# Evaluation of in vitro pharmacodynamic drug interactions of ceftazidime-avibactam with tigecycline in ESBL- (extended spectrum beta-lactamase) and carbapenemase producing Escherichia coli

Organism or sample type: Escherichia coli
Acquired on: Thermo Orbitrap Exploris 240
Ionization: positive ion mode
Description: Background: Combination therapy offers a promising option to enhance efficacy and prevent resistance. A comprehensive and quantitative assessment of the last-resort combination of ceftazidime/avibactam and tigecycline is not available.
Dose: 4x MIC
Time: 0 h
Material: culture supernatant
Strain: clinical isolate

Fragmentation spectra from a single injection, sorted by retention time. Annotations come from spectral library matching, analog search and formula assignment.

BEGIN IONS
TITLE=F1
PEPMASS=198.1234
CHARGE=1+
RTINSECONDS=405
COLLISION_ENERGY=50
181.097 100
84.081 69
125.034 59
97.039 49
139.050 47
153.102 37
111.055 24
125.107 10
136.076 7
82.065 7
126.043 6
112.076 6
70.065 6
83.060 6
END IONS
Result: Composition C9H16N3O2+; not identified further.
Assigned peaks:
181.097 C9H13N2O2+ (loss of NH3)
153.102 C8H13N2O+ (loss of CH3NO)
139.050 C6H7N2O2+ (loss of C3H9N)
136.076 C8H10NO+ (loss of CH6N2O)
125.107 C7H13N2+ (loss of C2H3NO2)
125.034 C5H5N2O2+ (loss of C4H11N)
112.076 C6H10NO+ (loss of C3H6N2O)
111.055 C5H7N2O+ (loss of C4H9NO)
97.039 C4H5N2O+ (loss of C5H11NO)
84.081 C5H10N+ (loss of C4H6N2O2)
83.060 C4H7N2+ (loss of C5H9NO2)
82.065 C5H8N+ (loss of C4H8N2O2)
70.065 C4H8N+ (loss of C5H8N2O2)

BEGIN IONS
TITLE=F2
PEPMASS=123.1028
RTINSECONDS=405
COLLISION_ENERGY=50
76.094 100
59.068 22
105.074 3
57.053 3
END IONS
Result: Not annotated.

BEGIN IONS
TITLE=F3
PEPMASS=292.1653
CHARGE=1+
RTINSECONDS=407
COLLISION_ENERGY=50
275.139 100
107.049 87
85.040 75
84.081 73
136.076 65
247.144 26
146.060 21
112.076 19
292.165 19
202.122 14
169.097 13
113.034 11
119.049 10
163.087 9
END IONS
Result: Composition C15H22N3O3+; not identified further.
Assigned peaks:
292.165 C15H22N3O3+ precursor
275.139 C15H19N2O3+ (loss of NH3)
247.144 C14H19N2O2+ (loss of CH3NO)
202.122 C13H16NO+ (loss of C2H6N2O2)
169.097 C8H13N2O2+ (loss of C7H9NO)
163.087 C9H11N2O+ (loss of C6H11NO2)
146.060 C9H8NO+ (loss of C6H14N2O2)
136.076 C8H10NO+ (loss of C7H12N2O2)
119.049 C8H7O+ (loss of C7H15N3O2)
113.034 C4H5N2O2+ (loss of C11H17NO)
112.076 C6H10NO+ (loss of C9H12N2O2)
107.049 C7H7O+ (loss of C8H15N3O2)
85.040 C3H5N2O+
84.081 C5H10N+

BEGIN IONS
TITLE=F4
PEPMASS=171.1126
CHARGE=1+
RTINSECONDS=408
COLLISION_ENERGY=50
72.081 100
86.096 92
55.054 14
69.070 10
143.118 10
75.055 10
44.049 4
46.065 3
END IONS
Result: Composition C8H15N2O2+; not identified further.
Assigned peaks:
143.118 C7H15N2O+ (loss of CO)
86.096 C5H12N+ (loss of C3H3NO2)
75.055 C2H7N2O+ (loss of C6H8O)
72.081 C4H10N+ (loss of C4H5NO2)
69.070 C5H9+ (loss of C3H6N2O2)
55.054 C4H7+ (loss of C4H8N2O2)
44.049 C2H6N+ (loss of C6H9NO2)

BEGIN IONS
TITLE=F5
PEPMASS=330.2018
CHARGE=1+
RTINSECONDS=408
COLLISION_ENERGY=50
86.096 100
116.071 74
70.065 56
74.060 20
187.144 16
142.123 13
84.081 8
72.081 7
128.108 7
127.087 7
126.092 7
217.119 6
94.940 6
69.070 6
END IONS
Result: C15H28N3O5+; most likely C15H27N3O5 as [M+H]+. No structure assigned. Class: Carboxylic acids and derivatives.
Candidates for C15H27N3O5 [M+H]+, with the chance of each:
Ile-Thr-Pro, CCC(C)C(N)C(=O)NC(C(=O)N1CCCC1C(=O)O)C(C)O 49%
something else 51%
Assigned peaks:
217.119 C9H17N2O4+ (loss of C6H11NO)
187.144 C9H19N2O2+ (loss of C6H9NO3)
142.123 C8H16NO+ (loss of C7H12N2O4)
128.108 C7H14NO+
127.087 C6H11N2O+
126.092 C7H12NO+
116.071 C5H10NO2+
86.096 C5H12N+
84.081 C5H10N+
74.060 C3H8NO+
72.081 C4H10N+
70.065 C4H8N+
69.070 C5H9+

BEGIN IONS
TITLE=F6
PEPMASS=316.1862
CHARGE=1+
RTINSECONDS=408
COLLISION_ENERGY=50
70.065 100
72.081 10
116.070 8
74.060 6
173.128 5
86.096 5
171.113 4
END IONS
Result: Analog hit: Pro-ile | CCC(C)C(NC(=O)C1CCCN1)C(=O)O | [M+H]+ | delta +87.0320 | +C3H5NO2. 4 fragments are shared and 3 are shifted. Likely C14H25N3O5, observed as [M+H]+. The scaffold is a hypothesis.
Assigned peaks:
173.128 C8H17N2O2+ (loss of C6H9NO3)
171.113 C8H15N2O2+ (loss of C6H11NO3)
116.070 C5H10NO2+
86.096 C5H12N+
72.081 C4H10N+
70.065 C4H8N+

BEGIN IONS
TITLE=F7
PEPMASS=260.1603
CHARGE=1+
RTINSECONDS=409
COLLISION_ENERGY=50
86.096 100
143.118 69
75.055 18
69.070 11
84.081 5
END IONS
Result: C11H22N3O4+; most likely C11H21N3O4 as [M+H]+. No structure assigned.
Candidates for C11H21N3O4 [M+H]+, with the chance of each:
Gly-Ile-Ala, CCC(C)C(NC(=O)CN)C(=O)NC(C)C(=O)O 22%
Gly-Leu-Ala, CC(C)CC(NC(=O)CN)C(=O)NC(C)C(=O)O 6%
Gly-Ala-Ile, CCC(C)C(NC(=O)C(C)NC(=O)CN)C(=O)O 5%
something else 67%
Assigned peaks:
143.118 C7H15N2O+ (loss of C4H7NO3)
86.096 C5H12N+ (loss of C6H10N2O4)
84.081 C5H10N+ (loss of C6H12N2O4)
75.055 C2H7N2O+ (loss of C9H15NO3)
69.070 C5H9+ (loss of C6H13N3O4)

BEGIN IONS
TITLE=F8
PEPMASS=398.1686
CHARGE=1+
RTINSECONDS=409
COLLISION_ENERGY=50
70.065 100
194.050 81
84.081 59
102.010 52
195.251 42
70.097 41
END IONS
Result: C16H29KN3O6+; most likely C16H29N3O6 as [M+K]+. No structure assigned. Class: Polypeptides. This ion alone may not settle the call.
Assigned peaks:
194.050 C12H11K+•
84.081 C5H10N+
70.065 C4H8N+

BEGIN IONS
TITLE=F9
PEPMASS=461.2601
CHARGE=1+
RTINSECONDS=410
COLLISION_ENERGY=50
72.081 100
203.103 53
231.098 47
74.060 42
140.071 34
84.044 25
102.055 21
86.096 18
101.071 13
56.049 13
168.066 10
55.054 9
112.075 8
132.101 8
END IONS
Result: Composition C20H37N4O8+; not identified further.
Assigned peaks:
231.098 C9H15N2O5+
203.103 C8H15N2O4+
168.066 C8H10NO3+
140.071 C7H10NO2+
132.101 C6H14NO2+
112.075 C6H10NO+
102.055 C4H8NO2+
101.071 C4H9N2O+
86.096 C5H12N+
84.044 C4H6NO+
74.060 C3H8NO+
72.081 C4H10N+
56.049 C3H6N+
55.054 C4H7+

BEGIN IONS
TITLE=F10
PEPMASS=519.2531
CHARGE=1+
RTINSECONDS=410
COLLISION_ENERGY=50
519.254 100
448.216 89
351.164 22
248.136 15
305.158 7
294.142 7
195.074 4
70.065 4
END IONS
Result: C22H36N6NaO7+; most likely C22H36N6O7 as [M+Na]+. No structure assigned.
Candidates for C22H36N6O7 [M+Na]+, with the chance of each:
CC(NC(=O)C1CCCN1C(=O)CNC(=O)C(NC(=O)C1CCCN1C(=O)CN)C(C)C)C(=O)O 38%
something else 62%
Assigned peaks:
519.254 C22H36N6NaO7+ precursor
448.216 C19H31N5NaO6+ (loss of C3H5NO)
351.164 C14H24N4NaO5+ (loss of C8H12N2O2)
305.158 C13H22N4NaO3+
248.136 C11H19N3NaO2+
195.074 C7H12N2NaO3+
70.065 C4H8N+

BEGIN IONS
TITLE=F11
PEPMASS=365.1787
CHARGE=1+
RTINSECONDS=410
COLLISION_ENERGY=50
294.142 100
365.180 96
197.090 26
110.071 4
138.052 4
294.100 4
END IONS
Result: C15H26N4NaO5+; most likely C15H26N4O5 as [M+Na]+. No structure assigned. Class: Polypeptides.
Candidates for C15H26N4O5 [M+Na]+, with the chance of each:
CC(NC(=O)C1CCCN1C(=O)CNC(=O)C(N)C(C)C)C(=O)O (in silico) 22%
something else 78%
Assigned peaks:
365.180 C15H26N4NaO5+ precursor
294.142 C12H21N3NaO4+ (loss of C3H5NO)
197.090 C7H14N2NaO3+ (loss of C8H12N2O2)
138.052 C5H9NNaO2+
110.071 C5H8N3+

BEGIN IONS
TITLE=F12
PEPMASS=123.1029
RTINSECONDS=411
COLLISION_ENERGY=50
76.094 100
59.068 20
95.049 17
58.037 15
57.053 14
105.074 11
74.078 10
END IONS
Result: No confident match or formula.

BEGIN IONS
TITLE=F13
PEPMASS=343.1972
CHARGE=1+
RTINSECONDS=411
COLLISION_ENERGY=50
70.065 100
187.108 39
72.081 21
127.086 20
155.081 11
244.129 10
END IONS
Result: C15H27N4O5+; most likely C15H26N4O5 as [M+H]+. No structure assigned.
Candidates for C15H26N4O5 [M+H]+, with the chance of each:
CC(NC(=O)C1CCCN1C(=O)CNC(=O)C(N)C(C)C)C(=O)O (in silico) 23%
something else 77%
Assigned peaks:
244.129 C10H18N3O4+ (loss of C5H9NO)
187.108 C8H15N2O3+ (loss of C7H12N2O2)
155.081 C7H11N2O2+ (loss of C8H16N2O3)
127.086 C6H11N2O+
72.081 C4H10N+
70.065 C4H8N+

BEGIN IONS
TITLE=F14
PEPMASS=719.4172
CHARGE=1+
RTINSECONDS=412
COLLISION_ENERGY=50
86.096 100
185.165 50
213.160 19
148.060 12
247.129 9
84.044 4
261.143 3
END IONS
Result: Composition C32H59N6O12+; not identified further.
Candidates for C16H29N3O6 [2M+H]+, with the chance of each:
Leu-Val-Glu, CC(C)CC(N)C(=O)NC(C(=O)NC(CCC(=O)O)C(=O)O)C(C)C 13%
Ile-Val-Glu, CCC(C)C(N)C(=O)NC(C(=O)NC(CCC(=O)O)C(=O)O)C(C)C 5%
something else 82%
Assigned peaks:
247.129 C10H19N2O5+
213.160 C11H21N2O2+
185.165 C10H21N2O+
148.060 C5H10NO4+
86.096 C5H12N+

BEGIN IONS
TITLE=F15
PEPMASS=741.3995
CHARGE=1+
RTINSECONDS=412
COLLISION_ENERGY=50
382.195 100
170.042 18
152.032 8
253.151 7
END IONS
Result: Composition C32H58N6NaO12+; not identified further.
Assigned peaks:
382.195 C16H29N3NaO6+
170.042 C5H9NNaO4+
152.032 C5H7NNaO3+

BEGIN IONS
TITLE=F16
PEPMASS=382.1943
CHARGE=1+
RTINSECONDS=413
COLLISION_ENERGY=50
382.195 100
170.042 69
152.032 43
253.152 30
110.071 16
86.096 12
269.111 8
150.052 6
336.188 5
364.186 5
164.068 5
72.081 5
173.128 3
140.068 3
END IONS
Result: C16H29N3NaO6+; most likely C16H29N3O6 as [M+Na]+. No structure assigned.
Assigned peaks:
382.195 C16H29N3NaO6+ precursor
336.188 C15H27N3NaO4+ (loss of CH2O2)
269.111 C10H18N2NaO5+ (loss of C6H11NO)
253.152 C11H22N2NaO3+ (loss of C5H7NO3)
173.128 C8H17N2O2+
170.042 C5H9NNaO4+
164.068 C7H11NNaO2+
152.032 C5H7NNaO3+
150.052 C6H9NNaO2+
140.068 C5H11NNaO2+
110.071 C5H8N3+
86.096 C5H12N+
72.081 C4H10N+

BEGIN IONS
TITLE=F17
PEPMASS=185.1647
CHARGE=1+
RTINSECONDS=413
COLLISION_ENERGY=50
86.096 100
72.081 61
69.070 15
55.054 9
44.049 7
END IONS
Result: Composition C10H21N2O+; not identified further. Class: Carboxylic acids and derivatives.
Assigned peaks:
86.096 C5H12N+ (loss of C5H9NO)
72.081 C4H10N+ (loss of C6H11NO)
69.070 C5H9+ (loss of C5H12N2O)
55.054 C4H7+ (loss of C6H14N2O)
44.049 C2H6N+ (loss of C8H15NO)

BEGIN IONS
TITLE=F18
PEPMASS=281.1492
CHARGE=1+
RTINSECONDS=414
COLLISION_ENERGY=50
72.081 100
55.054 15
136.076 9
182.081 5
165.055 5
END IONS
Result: [M+H]+, C14H20N2O4, CC(C)C(N)C(=O)NC(Cc1ccc(O)cc1)C(=O)O, Val-Tyr [level 2].
Assigned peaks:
182.081 C9H12NO3+ (*NC(Cc1ccc(O)cc1)C(=O)O)
165.055 C9H9O3+ (*C(Cc1ccc(O)cc1)C(=O)O)
136.076 C8H10NO+ tyrosine immonium
72.081 C4H10N+ valine immonium
55.054 C4H7+

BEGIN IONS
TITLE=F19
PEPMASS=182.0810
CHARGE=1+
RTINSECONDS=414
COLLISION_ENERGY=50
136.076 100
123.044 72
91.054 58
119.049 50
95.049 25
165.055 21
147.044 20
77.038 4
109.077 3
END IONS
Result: Level 2: Tyrosine | C9H11NO3 | [M+H]+ | NC(Cc1ccc(O)cc1)C(=O)O.
Assigned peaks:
165.055 C9H9O3+ (loss of NH3)
147.044 C9H7O2+ (loss of H2O + NH3)
136.076 C8H10NO+ (loss of CH2O2)
123.044 C7H7O2+ (loss of C2H5NO)
119.049 C8H7O+ (loss of CH5NO2)
95.049 C6H7O+ (loss of C3H5NO2)
91.054 C7H7+ (loss of C2H5NO3)

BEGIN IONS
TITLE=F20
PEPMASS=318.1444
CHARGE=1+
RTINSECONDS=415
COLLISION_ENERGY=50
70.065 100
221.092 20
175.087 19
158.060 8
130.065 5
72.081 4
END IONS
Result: C16H20N3O4+; most likely C16H19N3O4 as [M+H]+. No structure assigned.
Candidates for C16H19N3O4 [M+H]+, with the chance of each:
O=C(O)C(CC1C(=O)Nc2ccccc21)NC(=O)C1CCCN1 (in silico) 20%
something else 80%
Assigned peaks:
221.092 C11H13N2O3+ (loss of C5H7NO)
175.087 C10H11N2O+ (loss of C6H9NO3)
158.060 C10H8NO+ (loss of C6H12N2O3)
130.065 C9H8N+ (loss of C7H12N2O4)
70.065 C4H8N+

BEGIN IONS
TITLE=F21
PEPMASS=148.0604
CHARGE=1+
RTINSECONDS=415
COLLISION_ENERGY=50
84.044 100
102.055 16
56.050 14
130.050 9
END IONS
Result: C5H9NO4, seen as [M+H]+; assigned to glutamic acid, NC(CCC(=O)O)C(=O)O.
Candidates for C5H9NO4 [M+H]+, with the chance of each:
glutamic acid, NC(CCC(=O)O)C(=O)O 93%
something else 7%
Assigned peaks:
130.050 C5H8NO3+ (loss of H2O)
102.055 C4H8NO2+ (loss of CH2O2)
84.044 C4H6NO+ (loss of CH2O2 + H2O)
56.050 C3H6N+ (loss of C2H4O4)

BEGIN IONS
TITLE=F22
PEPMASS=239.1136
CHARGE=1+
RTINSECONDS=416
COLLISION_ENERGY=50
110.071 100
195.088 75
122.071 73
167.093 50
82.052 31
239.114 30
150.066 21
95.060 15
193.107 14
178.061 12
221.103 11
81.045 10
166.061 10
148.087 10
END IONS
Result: C10H15N4O3+; most likely C10H14N4O3 as [M+H]+. No structure assigned.
Candidates, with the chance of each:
CC(O)C1NC(=O)C(Cc2cnc[nH]2)NC1=O as [M+H]+ (in silico) 13%
Thr-His, CC(O)C(N)C(=O)NC(Cc1cnc[nH]1)C(=O)O as [M+H-H2O]+ 10%
something else 77%
Assigned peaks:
239.114 C10H15N4O3+ precursor
221.103 C10H13N4O2+ (loss of H2O)
195.088 C8H11N4O2+ (loss of C2H4O)
193.107 C9H13N4O+ (loss of CH2O2)
178.061 C8H8N3O2+ (loss of C2H7NO)
167.093 C7H11N4O+ (loss of C3H4O2)
166.061 C7H8N3O2+ (loss of C3H7NO)
150.066 C7H8N3O+ (loss of C3H7NO2)
148.087 C8H10N3+ (loss of C2H5NO3)
122.071 C6H8N3+ (loss of C4H7NO3)
110.071 C5H8N3+ (loss of C5H7NO3)
95.060 C5H7N2+ (loss of C5H8N2O3)
81.045 C4H5N2+ (loss of C6H10N2O3)

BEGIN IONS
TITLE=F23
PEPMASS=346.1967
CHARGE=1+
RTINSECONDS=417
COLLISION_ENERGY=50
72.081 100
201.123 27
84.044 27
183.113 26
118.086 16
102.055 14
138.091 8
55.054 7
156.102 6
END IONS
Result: C15H28N3O6+; most likely C15H27N3O6 as [M+H]+. No structure assigned.
Candidates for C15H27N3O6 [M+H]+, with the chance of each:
Glu-Val-Val, CC(C)C(NC(=O)C(NC(=O)C(N)CCC(=O)O)C(C)C)C(=O)O 49%
Val-Glu-Val, CC(C)C(N)C(=O)NC(CCC(=O)O)C(=O)NC(C(=O)O)C(C)C 6%
something else 45%
Assigned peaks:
201.123 C9H17N2O3+ (loss of C6H11NO3)
183.113 C9H15N2O2+ (loss of C6H13NO4)
156.102 C8H14NO2+ (loss of C7H14N2O4)
138.091 C8H12NO+
118.086 C5H12NO2+
102.055 C4H8NO2+
84.044 C4H6NO+
72.081 C4H10N+
55.054 C4H7+

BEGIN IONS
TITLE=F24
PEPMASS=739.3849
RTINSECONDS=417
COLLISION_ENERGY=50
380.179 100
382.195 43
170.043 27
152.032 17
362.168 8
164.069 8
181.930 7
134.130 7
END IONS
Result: Not annotated.

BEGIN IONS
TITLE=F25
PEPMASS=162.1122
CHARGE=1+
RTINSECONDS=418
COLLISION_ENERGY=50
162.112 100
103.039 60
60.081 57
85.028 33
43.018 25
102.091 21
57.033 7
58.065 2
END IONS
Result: Composition C7H16NO3+; not identified further.
Assigned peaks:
162.112 C7H16NO3+ precursor
103.039 C4H7O3+ (loss of C3H9N)
102.091 C5H12NO+ (loss of C2H4O2)
85.028 C4H5O2+ (loss of C3H11NO)
60.081 C3H10N+ (loss of C4H6O3)
57.033 C3H5O+ (loss of C4H11NO2)
43.018 C2H3O+ (loss of C5H13NO2)

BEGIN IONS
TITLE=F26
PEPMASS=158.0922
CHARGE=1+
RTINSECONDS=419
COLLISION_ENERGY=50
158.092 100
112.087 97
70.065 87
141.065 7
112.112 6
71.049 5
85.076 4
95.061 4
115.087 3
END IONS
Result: Composition C6H12N3O2+; not identified further. Class: Carboxylic acids and derivatives.
Assigned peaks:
158.092 C6H12N3O2+ precursor
141.065 C6H9N2O2+ (loss of NH3)
112.087 C5H10N3+ (loss of CH2O2)
95.061 C5H7N2+ (loss of CH5NO2)
85.076 C4H9N2+ (loss of C2H3NO2)
71.049 C4H7O+ (loss of C2H5N3O)
70.065 C4H8N+ (loss of C2H4N2O2)

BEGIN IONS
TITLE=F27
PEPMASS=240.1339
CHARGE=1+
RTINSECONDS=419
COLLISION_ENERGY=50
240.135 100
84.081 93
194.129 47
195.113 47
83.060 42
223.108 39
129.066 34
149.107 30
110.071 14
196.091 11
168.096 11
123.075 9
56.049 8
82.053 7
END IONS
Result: Composition C11H18N3O3+; not identified further.
Assigned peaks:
240.135 C11H18N3O3+ precursor
223.108 C11H15N2O3+ (loss of NH3)
195.113 C10H15N2O2+ (loss of CH3NO)
194.129 C10H16N3O+ (loss of CH2O2)
149.107 C9H13N2+ (loss of C2H5NO3)
129.066 C5H9N2O2+ (loss of C6H9NO)
110.071 C5H8N3+ (loss of C6H10O3)
84.081 C5H10N+ (loss of C6H8N2O3)
83.060 C4H7N2+ (loss of C7H11NO3)
56.049 C3H6N+ (loss of C8H12N2O3)

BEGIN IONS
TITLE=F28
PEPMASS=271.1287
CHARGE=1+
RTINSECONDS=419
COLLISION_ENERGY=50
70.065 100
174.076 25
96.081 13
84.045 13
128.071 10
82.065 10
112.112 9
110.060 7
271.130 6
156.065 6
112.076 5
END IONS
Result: C12H19N2O5+; most likely C12H18N2O5 as [M+H]+. No structure assigned.
Assigned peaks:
271.130 C12H19N2O5+ precursor
174.076 C7H12NO4+ (loss of C5H7NO)
156.065 C7H10NO3+ (loss of C5H9NO2)
128.071 C6H10NO2+ (loss of C6H9NO3)
112.112 C7H14N+ (loss of C5H5NO5)
112.076 C6H10NO+ (loss of C6H9NO4)
110.060 C6H8NO+ (loss of C6H11NO4)
96.081 C6H10N+ (loss of C6H9NO5)
84.045 C4H6NO+ (loss of C8H13NO4)
82.065 C5H8N+ (loss of C7H11NO5)
70.065 C4H8N+

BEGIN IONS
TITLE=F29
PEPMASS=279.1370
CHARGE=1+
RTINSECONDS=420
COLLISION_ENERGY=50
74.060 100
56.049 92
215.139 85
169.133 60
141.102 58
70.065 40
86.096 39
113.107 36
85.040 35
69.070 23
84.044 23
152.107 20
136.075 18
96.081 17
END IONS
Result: C11H23N2O4S+; most likely C11H22N2O4S as [M+H]+. No structure assigned.
Assigned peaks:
215.139 C10H19N2O3+ (loss of CH4OS)
169.133 C9H17N2O+ (loss of C2H6O3S)
152.107 C9H14NO+ (loss of C2H9NO3S)
141.102 C7H13N2O+ (loss of C4H10O3S)
136.075 C8H10NO+ (loss of C3H13NO3S)
113.107 C6H13N2+ (loss of C5H10O4S)
96.081 C6H10N+ (loss of C5H13NO4S)
86.096 C5H12N+ (loss of C6H11NO4S)
85.040 C3H5N2O+ (loss of C8H18O3S)
84.044 C4H6NO+ (loss of C7H17NO3S)
74.060 C3H8NO+
70.065 C4H8N+
69.070 C5H9+
56.049 C3H6N+

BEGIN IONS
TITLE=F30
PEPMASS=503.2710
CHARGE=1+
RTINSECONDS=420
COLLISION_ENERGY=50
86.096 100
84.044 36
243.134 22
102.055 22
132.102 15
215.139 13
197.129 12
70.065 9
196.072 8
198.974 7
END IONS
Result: Composition C22H39N4O9+; not identified further. Class: Polypeptides.
Assigned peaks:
243.134 C11H19N2O4+
215.139 C10H19N2O3+
197.129 C10H17N2O2+
196.072 C8H10N3O3+
132.102 C6H14NO2+
102.055 C4H8NO2+
86.096 C5H12N+
84.044 C4H6NO+
70.065 C4H8N+
